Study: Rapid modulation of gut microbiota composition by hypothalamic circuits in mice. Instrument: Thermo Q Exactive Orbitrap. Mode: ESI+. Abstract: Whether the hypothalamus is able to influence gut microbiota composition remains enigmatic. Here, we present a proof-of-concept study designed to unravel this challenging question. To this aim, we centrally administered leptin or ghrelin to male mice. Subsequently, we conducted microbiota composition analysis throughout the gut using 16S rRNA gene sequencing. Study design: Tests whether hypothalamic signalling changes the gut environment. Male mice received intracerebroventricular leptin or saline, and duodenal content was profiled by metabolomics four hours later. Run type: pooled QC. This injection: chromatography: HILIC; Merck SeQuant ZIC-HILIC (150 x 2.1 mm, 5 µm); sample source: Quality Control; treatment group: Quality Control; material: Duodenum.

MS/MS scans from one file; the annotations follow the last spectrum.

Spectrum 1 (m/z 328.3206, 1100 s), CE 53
70.065(17) [C4H8N+] 72.081(76) [C4H10N+] 90.091(20) [C4H12NO+] 92.002(21) 139.985(13) 283.264(26) [C18H35O2+ (C2H7N lost)] 328.321(100) [C20H42NO2+ (precursor)]
Spectrum 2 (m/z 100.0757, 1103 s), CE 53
57.045(4) 58.065(10) [C3H8N+ (C2H2O lost)] 61.029(48) 61.040(55) 70.065(10) [C4H8N+ (CH2O lost)] 72.044(37) [C3H6NO+ (C2H4 lost)] 74.060(4) 74.064(4) 87.068(100) 92.005(8)
Spectrum 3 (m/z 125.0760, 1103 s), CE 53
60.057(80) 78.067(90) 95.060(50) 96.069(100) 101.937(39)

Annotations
1 (328.3206): Likely formula C20H41NO2 ([M+H]+, ion C20H42NO2+).
Ranked candidates for C20H41NO2 [M+H]+: 2-(dimethylamino)ethyl hexadecanoate, CCCCCCCCCCCCCCCC(=O)OCCN(C)C: 0.16; 1-(dimethylamino)ethyl hexadecanoate, CCCCCCCCCCCCCCCC(=O)OC(C)N(C)C: 0.09; other: 0.75
2 (100.0757): The ion is C5H10NO+.
3 (125.0760): Unknown.
